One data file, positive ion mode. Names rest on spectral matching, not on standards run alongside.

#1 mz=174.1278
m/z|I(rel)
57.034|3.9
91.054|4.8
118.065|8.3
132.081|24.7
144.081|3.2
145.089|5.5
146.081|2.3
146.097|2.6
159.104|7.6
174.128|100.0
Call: C12H15N, seen as [M+H]+. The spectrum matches 2,2,4-Trimethyl-1,2-dihydroquinoline, CC1=CC(C)(C)Nc2ccccc21 (MSI level 2). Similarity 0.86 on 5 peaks. Retention 3.6 min.
Fragment ions: 174.128 C12H16N+ precursor; 159.104 C11H13N+•; 145.089 C10H11N+•; 144.081 C10H10N+ loss of C2H6; 132.081 C9H10N+ loss of C3H6; 118.065 C8H8N+ loss of C4H8

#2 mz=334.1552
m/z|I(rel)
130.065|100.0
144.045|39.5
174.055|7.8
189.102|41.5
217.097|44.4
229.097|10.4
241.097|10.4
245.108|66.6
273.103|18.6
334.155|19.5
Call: Ion C20H20N3O2+, likely [M+H]+ of C20H19N3O2; structure open. (p = 0.97). Retention 3.6 min.
Fragment ions: 334.155 C20H20N3O2+ precursor; 273.103 C18H13N2O+ loss of C2H7NO; 245.108 C17H13N2+ loss of C3H7NO2; 241.097 C14H13N2O2+ loss of C6H7N; 229.097 C13H13N2O2+ loss of C7H7N; 217.097 C12H13N2O2+ loss of C8H7N; 189.102 C11H13N2O+ loss of C9H7NO; 174.055 C10H8NO2+ loss of C10H12N2; 144.045 C9H6NO+ loss of C11H14N2O; 130.065 C9H8N+

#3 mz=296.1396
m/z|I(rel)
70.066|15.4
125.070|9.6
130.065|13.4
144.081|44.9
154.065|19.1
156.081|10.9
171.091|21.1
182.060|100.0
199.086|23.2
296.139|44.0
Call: Ion C17H18N3O2+, likely [M+H]+ of C17H17N3O2; structure open. (p = 0.98). Retention 3.6 min.
Possible structures for C17H17N3O2 [M+H]+ (probability): O=C1C2Cc3c([nH]c4ccccc34)CN2C(=O)C2CCCN12 48%; Cc1[nH]c2ccccc2c1C=C1NC(=O)C2CCCN2C1=O 5%; O=C1C2Cc3c([nH]c4ccccc34)CN2C(=O)CN1C1CC1 4%; none of these 43%
Fragment ions: 296.139 C17H18N3O2+ precursor; 199.086 C12H11N2O+ loss of C5H7NO; 182.060 C12H8NO+ loss of C5H10N2O; 171.091 C11H11N2+ loss of C6H7NO2; 156.081 C11H10N+ loss of C6H8N2O2; 154.065 C11H8N+ loss of C6H10N2O2; 144.081 C10H10N+ loss of C7H8N2O2; 130.065 C9H8N+ loss of C8H10N2O2; 125.070 C6H9N2O+ loss of C11H9NO; 70.066 C4H8N+

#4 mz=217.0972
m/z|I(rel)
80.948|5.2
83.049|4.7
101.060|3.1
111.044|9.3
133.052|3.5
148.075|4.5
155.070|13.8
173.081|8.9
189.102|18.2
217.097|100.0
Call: Ion C12H13N2O2+, likely [M+H]+ of C12H12N2O2; structure open. (p = 0.95). Retention 3.6 min.
Fragment ions: 217.097 C12H13N2O2+ precursor; 189.102 C11H13N2O+ loss of CO; 148.075 C9H10NO+ loss of C3H3NO; 133.052 C8H7NO+•; 111.044 C6H7O2+ loss of C6H6N2; 101.060 C5H9O2+ loss of C7H4N2; 83.049 C5H7O+ loss of C7H6N2O

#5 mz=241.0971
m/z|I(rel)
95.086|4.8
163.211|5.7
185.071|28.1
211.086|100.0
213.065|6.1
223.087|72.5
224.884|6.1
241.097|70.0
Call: Ion C14H13N2O2+, likely [M+H]+ of C14H12N2O2; structure open. (p = 1.00). Retention 3.6 min.
Possible structures for C14H12N2O2 [M+H]+ (probability): 3-hydroxy-1-(9H-pyrido[3,4-b]indol-1-yl)propan-1-one, O=C(CCO)c1nccc2c1[nH]c1ccccc12 (in silico) 21%; none of these 79%
Fragment ions: 241.097 C14H13N2O2+ precursor; 223.087 C14H11N2O+ loss of H2O; 213.065 C12H9N2O2+ loss of C2H4; 211.086 C13H11N2O+ loss of CH2O; 185.071 C11H9N2O+ loss of C3H4O

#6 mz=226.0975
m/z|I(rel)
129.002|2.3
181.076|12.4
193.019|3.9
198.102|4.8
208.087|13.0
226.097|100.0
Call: Ion C13H12N3O+, likely [M+H]+ of C13H11N3O; structure open. (p = 0.96). Retention 3.6 min.
Fragment ions: 226.097 C13H12N3O+ precursor; 208.087 C13H10N3+ loss of H2O; 198.102 C12H12N3+ loss of CO; 181.076 C12H9N2+ loss of CH3NO

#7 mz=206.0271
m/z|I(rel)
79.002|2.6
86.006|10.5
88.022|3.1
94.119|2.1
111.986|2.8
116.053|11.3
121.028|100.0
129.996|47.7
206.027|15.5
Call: Ion C10H8NO2S+, likely [M+H]+ of C10H7NO2S; structure open. Likely class: Organooxygen compounds. (p = 0.98). Retention 3.7 min.
Possible structures for C10H7NO2S [M+H]+ (probability): (4-hydroxyphenyl)-(1,3-thiazol-2-yl)methanone, O=C(c1ccc(O)cc1)c1nccs1 44%; (2-hydroxyphenyl)-(1,3-thiazol-2-yl)methanone, O=C(c1nccs1)c1ccccc1O 32%; none of these 24%
Fragment ions: 206.027 C10H8NO2S+ precursor; 129.996 C4H4NO2S+ loss of C6H4; 121.028 C7H5O2+ loss of C3H3NS; 86.006 C3H4NS+ loss of C7H4O2

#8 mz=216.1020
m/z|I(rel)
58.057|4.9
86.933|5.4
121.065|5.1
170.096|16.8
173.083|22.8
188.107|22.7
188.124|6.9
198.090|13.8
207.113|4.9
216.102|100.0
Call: Ion C13H14NO2+, likely [M+H]+ of C13H13NO2; structure open. (p = 0.96). Retention 3.7 min.
Fragment ions: 216.102 C13H14NO2+ precursor; 188.107 C12H14NO+ loss of CO; 173.083 C11H11NO+•; 170.096 C12H12N+ loss of CH2O2; 121.065 C8H9O+ loss of C5H5NO

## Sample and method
Organism or sample type: Escherichia coli
MS platform: Q Exactive HF
Preparation in this study: Bacterial cultures with pooled xenobiotics sampled at several time points; LC-MS/MS on a Q Exactive HF.
Study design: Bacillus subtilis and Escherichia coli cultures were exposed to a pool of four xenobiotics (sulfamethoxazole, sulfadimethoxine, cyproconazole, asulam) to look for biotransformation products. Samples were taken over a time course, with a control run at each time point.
Time: time point 8
Method: Q Exactive HF
Project: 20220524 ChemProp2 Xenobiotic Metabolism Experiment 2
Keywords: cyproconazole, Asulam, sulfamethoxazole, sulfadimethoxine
